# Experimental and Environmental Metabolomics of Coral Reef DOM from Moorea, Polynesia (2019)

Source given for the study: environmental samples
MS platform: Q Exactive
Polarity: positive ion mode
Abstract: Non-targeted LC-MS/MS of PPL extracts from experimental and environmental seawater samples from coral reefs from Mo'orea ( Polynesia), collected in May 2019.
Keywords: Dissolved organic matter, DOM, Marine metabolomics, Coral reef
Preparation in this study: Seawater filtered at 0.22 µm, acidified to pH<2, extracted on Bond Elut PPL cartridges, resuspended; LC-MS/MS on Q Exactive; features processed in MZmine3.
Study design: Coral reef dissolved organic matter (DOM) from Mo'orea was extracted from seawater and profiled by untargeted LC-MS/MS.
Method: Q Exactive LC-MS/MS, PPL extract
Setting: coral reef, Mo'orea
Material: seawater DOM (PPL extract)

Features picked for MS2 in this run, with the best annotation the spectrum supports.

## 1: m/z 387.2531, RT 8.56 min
over 20%: m/z 121.0649 [C8H9O+] / 135.0805 [C9H11O+] / 147.0805 [C10H11O+] / 173.0962 [C12H13O+] / 235.1695 [C15H23O2+]
up to 20%: m/z 95.0856 [C7H11+] / 121.1012 [C9H13+] / 135.1169 [C10H15+] / 217.1589 [C15H21O+] / 369.2441
-> C24H35O4+; most likely C24H34O4 as [M+H]+. No structure assigned. Likely class: Steroids and steroid derivatives. Estimated probability 0.97.
Candidates for C24H34O4 [M+H]+, with the chance of each: 18% 7alpha-Hydroxy-3-oxochola-1,4-dien-24-oic Acid, CC(CCC(=O)O)C1CCC2C3C(O)CC4=CC(=O)C=CC4(C)C3CCC12C; 6% CC12C=CC(=O)C=C1CCC1C2CCC2(C)C(C(CO)CCC(=O)O)CCC12; 76% other

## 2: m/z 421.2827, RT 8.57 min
over 20%: m/z 94.0652 [C6H8N+] / 262.2532 [C18H32N+]
up to 20%: m/z 80.0497 [C5H6N+] / 91.0543 [C7H7+] / 93.0700 [C7H9+] / 119.0857 [C9H11+] / 133.1013 [C10H13+] / 142.0265 [C2H9NO4P+] / 245.2266 [C18H29+] / 280.2638 [C18H34NO+]
-> C20H42N2O5P+; most likely C20H41N2O5P as [M+H]+. No structure assigned. Likely class: Organic phosphoric acids and derivatives. Estimated probability 0.98.
Candidates for C20H41N2O5P [M+H]+, with the chance of each: 16% CCCCCCCCCC=CCCC=CC(O)C(N)COP(=O)(O)OCCN (in silico); 84% other

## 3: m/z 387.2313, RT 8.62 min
over 20%: m/z 261.1269 [C11H21N2O3S+] / 387.2306 [precursor]
up to 20%: m/z 81.0701 [C6H9+] / 93.0700 [C7H9+] / 121.0649 [C8H9O+] / 142.0864 [C7H12NO2+] / 159.0589 [C6H11N2OS+] / 184.0970 [C9H14NO3+] / 243.1166 [C11H19N2O2S+] / 323.1035
-> The ion is C19H35N2O4S+. This ion alone may not settle the call. Estimated probability 0.96.

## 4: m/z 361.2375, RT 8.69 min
over 20%: m/z 81.0701 [C6H9+] / 91.0544 [C7H7+] / 93.0700 [C7H9+] / 95.0856 [C7H11+] / 105.0700 [C8H9+] / 107.0856 [C8H11+] / 119.0857 [C9H11+] / 131.0856 [C10H11+] / 133.1013 [C10H13+] / 145.1013 [C11H13+]
-> The ion is C22H33O4+. Estimated probability 1.00.

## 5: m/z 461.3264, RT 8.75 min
over 20%: m/z 81.0701 [C6H9+] / 93.0700 [C7H9+] / 95.0856 [C7H11+] / 99.0441 [C5H7O2+] / 109.1013 [C8H13+] / 121.1012 [C9H13+] / 133.1013 [C10H13+] / 221.1535 [C14H21O2+] / 443.3174 / 461.3257 [precursor]
-> The ion is C28H45O5+. Estimated probability 0.96.

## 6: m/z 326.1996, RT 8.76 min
over 20%: m/z 81.0701 [C6H9+] / 95.0856 [C7H11+] / 140.0013 [C2H6NO4S+] / 210.2217 / 228.2324 [C14H30NO+] / 308.1891 [C14H30NO4S+]
up to 20%: m/z 83.0857 [C6H11+] / 109.1012 [C8H13+] / 246.2429 [C14H32NO2+] / 326.1990 [precursor]
-> C14H32NO5S+; most likely C14H31NO5S as [M+H]+. No structure assigned. Estimated probability 0.96.
Candidates for C14H31NO5S [M+H]+, with the chance of each: 14% CCCCCCCCCCCC(O)C(N)COS(=O)(=O)O (in silico); 86% other

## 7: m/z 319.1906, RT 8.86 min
over 20%: m/z 81.0701 [C6H9+] / 93.0700 [C7H9+] / 107.0856 [C8H11+] / 109.1013 [C8H13+] / 119.0856 [C9H11+] / 145.1013 [C11H13+] / 165.0911 / 283.1696 [C19H23O2+] / 301.1801 [C19H25O3+] / 319.1906 [precursor]
-> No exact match. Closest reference: 12,15-dihydroxy-7-methyl-8-oxabicyclo[11.3.0]hexadeca-2,10-dien-9-one, CC1CCCC=CC2CC(O)CC2C(O)C=CC(=O)O1 ([M+H-H2O]+ 263.1642), shifted by +56.0262 (+C3H4O). 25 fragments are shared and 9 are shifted. Ion formula C19H27O4+. Treat the relationship as a lead only.

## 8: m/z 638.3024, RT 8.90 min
over 20%: m/z 87.0442 [C4H7O2+] / 104.1071 / 155.0704 [C8H11O3+] / 184.0735 [C9H12O4+•] / 259.1180 [C12H19O6+]
up to 20%: m/z 86.0966 / 173.0811 [C8H13O4+] / 191.0915 [C8H15O5+] / 241.1072 [C12H17O5+] / 345.1548 [C16H25O8+]
-> The ion is C28H48NO15+. Estimated probability 1.00.

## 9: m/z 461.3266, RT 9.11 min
over 20%: m/z 461.3268 [precursor]
up to 20%: m/z 81.0701 [C6H9+] / 95.0856 [C7H11+] / 107.0855 [C8H11+] / 109.1013 [C8H13+] / 143.1068 [C8H15O2+] / 155.1067 [C9H15O2+] / 175.1119 [C12H15O+] / 425.3075 / 443.3188
-> The ion is C28H45O5+. Estimated probability 0.96.

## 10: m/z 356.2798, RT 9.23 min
over 20%: m/z 85.0286 [C4H5O2+] / 195.1745 [C13H23O+] / 213.1850 [C13H25O2+] / 297.2064 [C17H29O4+] / 356.2820 [precursor]
up to 20%: m/z 87.0442 [C4H7O2+] / 95.0856 [C7H11+] / 294.2217 / 320.2010 / 338.2118
-> acylcarnitine; CAR 13:1; C20H37NO4; [M+H]+. Double-bond position and branching are not determined.

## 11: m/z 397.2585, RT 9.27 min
over 20%: m/z 107.0856 [C8H11+] / 109.0649 [C7H9O+] / 135.1169 [C10H15+] / 163.1119 [C11H15O+] / 181.1224 [C11H17O2+] / 305.2118 [C19H29O3+] / 343.2273 [C22H31O3+] / 361.2382 [C22H33O4+]
up to 20%: m/z 151.0756 [C9H11O2+] / 207.1019 [C12H15O3+]
-> The ion is C22H37O6+. Estimated probability 0.97.

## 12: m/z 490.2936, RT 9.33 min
over 20%: m/z 104.1070 [C5H14NO+] / 184.0734 [C5H15NO4P+]
up to 20%: m/z 81.0700 / 86.0966 [C5H12N+] / 93.0700 / 95.0856 [C7H11+] / 107.0856 [C8H11+] / 124.9999 [C2H6O4P+] / 472.2806 / 490.2921 [precursor]
-> LPC 16:3, C24H44NO7P, [M+H]+; lysophosphatidylcholine by its class-specific fragments.

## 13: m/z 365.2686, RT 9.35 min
over 20%: m/z 81.0701 [C6H9+] / 93.0700 [C7H9+] / 95.0856 [C7H11+] / 105.0335 [C7H5O+] / 107.0855 [C8H11+] / 121.1008 [C9H13+] / 135.1168 [C10H15+] / 167.1431 [C11H19O+] / 329.2474 [C22H33O2+] / 347.2581 [C22H35O3+]
-> The ion is C22H37O4+. Estimated probability 1.00.

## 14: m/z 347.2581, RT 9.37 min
over 20%: m/z 81.0701 [C6H9+] / 93.0699 [C7H9+] / 95.0856 [C7H11+] / 107.0856 [C8H11+] / 119.0855 [C9H11+] / 131.0856 [C10H11+] / 139.0390 / 151.0755 [C9H11O2+] / 207.1381 / 329.2479 [C22H33O2+]
-> Level 3: related to the [M+H]+ ion of terpestacin, CC1=CCC2(C)C(=O)C(=O)C(=C(C)CO)C2CCC(C)C(O)CCC(C)=CCC1, with -C3H4O (-56.0262 Da). 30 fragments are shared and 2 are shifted. That gives C22H34O3 ([M+H]+). The formula is firmer than the structure. Possibly an in-source product of 13.

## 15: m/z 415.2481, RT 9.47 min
over 20%: m/z 145.1013 [C11H13+] / 151.0755 [C9H11O2+] / 171.1170 [C13H15+] / 199.1119 [C14H15O+] / 207.1380 [C13H19O2+] / 217.1226 [C14H17O2+] / 397.2378 [C25H33O4+]
up to 20%: m/z 81.0701 [C6H9+] / 95.0856 [C7H11+] / 119.0855 [C9H11+]
-> The ion is C25H35O5+. Estimated probability 1.00.

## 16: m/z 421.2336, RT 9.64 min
over 20%: m/z 149.0235 [C8H5O3+] / 261.1487 [C16H21O3+] / 332.1859 [C19H26NO4+]
up to 20%: m/z 90.0550 [C3H8NO2+] / 126.0550 [C6H8NO2+] / 144.0656 [C6H10NO3+] / 220.0606 [C11H10NO4+] / 278.1753 [C16H24NO3+] / 403.2217 / 421.2302 [precursor]
-> C22H33N2O6+; most likely C22H32N2O6 as [M+H]+. No structure assigned. Estimated probability 0.98.

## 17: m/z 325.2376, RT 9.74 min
over 20%: m/z 247.2060 [C17H27O+] / 275.2008 [C18H27O2+] / 307.2271 [C19H31O3+]
up to 20%: m/z 81.0701 [C6H9+] / 95.0856 [C7H11+] / 123.0805 [C8H11O+] / 177.1275 [C12H17O+] / 179.1432 [C12H19O+] / 257.1902 [C18H25O+] / 293.2114 [C18H29O3+]
-> C19H33O4+; most likely C19H32O4 as [M+H]+. No structure assigned. Estimated probability 0.97.

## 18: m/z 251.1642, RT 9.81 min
over 20%: m/z 195.1017 [C11H15O3+] / 251.1644 [precursor]
up to 20%: m/z 81.0701 [C6H9+] / 95.0856 [C7H11+] / 107.0856 [C8H11+] / 109.1013 [C8H13+] / 121.1013 [C9H13+] / 139.0391 / 173.1327 [C13H17+] / 219.1379
-> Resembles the [M+H]+ spectrum of alpha-Cyperone (C=C(C)C1C=C2C(C)C(=O)CCC2(C)CC1, m/z 219.1743); the precursor differs by +O2. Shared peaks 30, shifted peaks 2. So [M+H]+ of C15H22O3. The formula is firmer than the structure.

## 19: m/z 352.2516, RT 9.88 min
over 20%: m/z 124.0064 [C2H6NO3S+] / 334.2414 [C17H36NO3S+] / 352.2523 [precursor]
up to 20%: m/z 81.0701 [C6H9+] / 83.0857 [C6H11+] / 95.0856 [C7H11+] / 105.9958 [C2H4NO2S+] / 109.1013 [C8H13+] / 252.2687 [C17H34N+] / 317.2105
-> C17H38NO4S+; most likely C17H37NO4S as [M+H]+. No structure assigned. Likely class: Organic sulfonic acids and derivatives. Estimated probability 0.98.
Candidates for C17H37NO4S [M+H]+, with the chance of each: 30% Capnine, CC(C)CCCCCCCCCCCC(O)C(N)CS(=O)(=O)O; 8% CCCCCCCCCCCCCCC(O)C(N)CS(=O)(=O)O (in silico); 62% other

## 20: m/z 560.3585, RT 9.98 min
over 20%: m/z 104.1070 [C5H14NO+] / 560.3586 [precursor]
up to 20%: m/z 86.0966 / 132.1020 [C6H14NO2+]
-> Level 4: C32H50NO7+.

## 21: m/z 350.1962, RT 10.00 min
over 20%: m/z 149.0234 [C8H5O3+] / 261.1486 [C16H21O3+]
up to 20%: m/z 332.1857 [C19H26NO4+] / 350.1967 [precursor]
-> C19H28NO5+; most likely C19H27NO5 as [M+H]+. No structure assigned. Estimated probability 0.79.

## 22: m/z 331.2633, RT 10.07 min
over 20%: m/z 81.0701 [C6H9+] / 95.0856 [C7H11+] / 107.0855 [C8H11+] / 119.0856 [C9H11+] / 133.1012 [C10H13+] / 303.2686 [C21H35O+] / 313.1797 / 313.2166 / 313.3298 / 331.2631 [precursor]
-> The ion is C22H35O2+. Estimated probability 1.00.

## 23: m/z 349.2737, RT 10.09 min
over 20%: m/z 303.2684 [C21H35O+] / 331.2633 [C22H35O2+]
up to 20%: m/z 81.0700 [C6H9+] / 93.0700 [C7H9+] / 95.0856 [C7H11+] / 107.0856 [C8H11+] / 119.0856 [C9H11+] / 121.1013 [C9H13+] / 133.1012 [C10H13+] / 191.1431 [C13H19O+]
-> The ion is C22H37O3+. Estimated probability 1.00.
Candidates for C22H36O3 [M+H]+, with the chance of each: 6% CC=Cc1oc(CCCCCCCCCCCCC(=O)O)c(C)c1C (in silico); 6% CCCC=Cc1oc(CCCCCCCCCCC(=O)O)c(C)c1C; 88% other

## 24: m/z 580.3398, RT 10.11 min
over 20%: m/z 98.0965 [C6H12N+] / 116.1071 [C6H14NO+] / 196.0734 [C6H15NO4P+]
up to 20%: m/z 83.0730 / 93.0701 / 95.0856 / 107.0857 / 184.0734 [C5H15NO4P+] / 562.3306 / 580.3381 [precursor]
-> Tentative composition C31H51NO7P+. Estimated probability 0.74.

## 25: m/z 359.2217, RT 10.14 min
over 20%: m/z 81.0701 [C6H9+] / 95.0856 [C7H11+] / 113.0597 / 131.0856 [C10H11+] / 159.0806 [C11H11O+] / 161.0962 [C11H13O+] / 171.0806 / 173.0963 [C12H13O+] / 341.2118 [C22H29O3+] / 359.2217 [precursor]
-> Formula C22H30O4, ion [M+H]+. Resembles Canrenoic acid (CC12CCC(=O)C=C1C=CC1C2CCC2(C)C1CCC2(O)CCC(=O)O) but not peak for peak; possibly an isomer. Compound class: Lipids and lipid-like molecules > Steroids and steroid derivatives.

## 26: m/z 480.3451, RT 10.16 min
over 20%: m/z 104.1070 [C5H14NO+]
up to 20%: m/z 86.0965 [C5H12N+] / 124.9999 [C2H6O4P+] / 184.0733 [C5H15NO4P+] / 480.3447 [precursor]
-> The ion is C24H51NO6P+. Likely class: Glycerophospholipids. Estimated probability 1.00.

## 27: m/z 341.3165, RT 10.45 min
over 20%: m/z 81.0701 [C6H9+] / 93.0700 [C7H9+] / 95.0856 [C7H11+] / 109.1012 [C8H13+] / 121.1012 [C9H13+] / 135.1169 [C10H15+] / 233.2265 [C17H29+] / 261.2217 / 279.2321 / 296.2587 [C18H34NO2+]
-> The ion is C20H41N2O2+. This ion alone may not settle the call. Estimated probability 0.90.

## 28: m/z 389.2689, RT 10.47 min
over 20%: m/z 85.0649 [C5H9O+] / 109.0649 [C7H9O+] / 133.0649 [C9H9O+] / 287.2008 [C19H27O2+]
up to 20%: m/z 123.0805 [C8H11O+] / 135.0804 [C9H11O+] / 151.0756 [C9H11O2+] / 193.1225 [C12H17O2+] / 371.0467 / 371.2587 [C24H35O3+]
-> The ion is C24H37O4+. Estimated probability 0.93.

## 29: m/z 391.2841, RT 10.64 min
over 20%: m/z 191.1068 [C12H15O2+] / 289.2165 [C19H29O2+]
up to 20%: m/z 81.0701 [C6H9+] / 95.0856 [C7H11+] / 137.0962 [C9H13O+] / 149.0236 [C8H5O3+] / 177.1275 [C12H17O+] / 203.1432 [C14H19O+] / 253.0048 / 373.2747 [C24H37O3+]
-> The ion is C24H39O4+. Estimated probability 0.99.

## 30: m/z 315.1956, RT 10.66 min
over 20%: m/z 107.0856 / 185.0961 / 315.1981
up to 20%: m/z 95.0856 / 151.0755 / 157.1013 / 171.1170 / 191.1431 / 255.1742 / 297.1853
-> Not annotated.

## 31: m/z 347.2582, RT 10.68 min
over 20%: m/z 81.0701 [C6H9+] / 95.0856 [C7H11+] / 107.0858 [C8H11+] / 135.0805 [C9H11O+] / 149.0962 [C10H13O+] / 159.1168 [C12H15+] / 163.1117 [C11H15O+] / 177.1274 [C12H17O+] / 329.2474 [C22H33O2+] / 347.2576 [precursor]
-> The ion is C22H35O3+. Estimated probability 1.00.

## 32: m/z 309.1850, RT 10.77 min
over 20%: m/z 133.0649 [C9H9O+] / 133.1013 [C10H13+] / 157.1014 [C12H13+] / 175.0754 [C11H11O2+] / 235.1120 [C17H15O+] / 253.1222 [C17H17O2+] / 263.1798 [C20H23+] / 277.2096 / 291.1735 / 309.1854 [precursor]
-> The ion is C21H25O2+. Estimated probability 0.98.

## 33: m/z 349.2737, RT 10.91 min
over 20%: m/z 303.2679 [C21H35O+] / 331.2635 [C22H35O2+]
up to 20%: m/z 81.0701 [C6H9+] / 95.0856 [C7H11+] / 107.0858 [C8H11+] / 119.0856 [C9H11+] / 121.1013 [C9H13+] / 133.1013 [C10H13+] / 147.1171 [C11H15+] / 261.1852 [C17H25O2+]
-> The ion is C22H37O3+. Estimated probability 1.00.
Candidates for C22H36O3 [M+H]+, with the chance of each: 6% CC=Cc1oc(CCCCCCCCCCCCC(=O)O)c(C)c1C (in silico); 6% CCCC=Cc1oc(CCCCCCCCCCC(=O)O)c(C)c1C; 88% other

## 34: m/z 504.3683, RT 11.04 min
over 20%: m/z 95.0857 [C7H11+] / 315.2319 [C21H31O2+]
up to 20%: m/z 81.0701 [C6H9+] / 83.0857 [C6H11+] / 107.0856 [C8H11+] / 109.1012 [C8H13+] / 121.1012 [C9H13+] / 133.1013 [C10H13+] / 149.1327 [C11H17+] / 333.2437
-> The ion is C30H50NO5+. Estimated probability 0.96.

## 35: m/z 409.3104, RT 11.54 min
over 20%: m/z 265.1591 [C19H21O+] / 391.3003 [C28H39O+]
up to 20%: m/z 81.0703 [C6H9+] / 83.0857 [C6H11+] / 95.0856 [C7H11+] / 105.0700 [C8H9+] / 155.0858 [C12H11+] / 195.1215 / 239.1441 [C17H19O+] / 409.3108 [precursor]
-> Tentative composition C28H41O2+. Likely class: Steroids and steroid derivatives. Estimated probability 0.79.

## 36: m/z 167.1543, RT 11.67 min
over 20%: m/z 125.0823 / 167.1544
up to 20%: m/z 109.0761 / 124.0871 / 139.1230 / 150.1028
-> Unknown.

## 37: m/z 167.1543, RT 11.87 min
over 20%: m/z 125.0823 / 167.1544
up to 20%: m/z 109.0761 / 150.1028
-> Not annotated.

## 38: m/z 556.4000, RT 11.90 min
over 20%: m/z 109.1013 [C8H13+] / 126.1278 [C8H16N+] / 292.1546 [C16H22NO4+]
up to 20%: m/z 81.0701 [C6H9+] / 83.0858 [C6H11+] / 89.0598 / 95.0855 / 149.0234 [C8H5O3+] / 390.3733 / 556.4026 [precursor]
-> Level 4: C34H54NO5+.
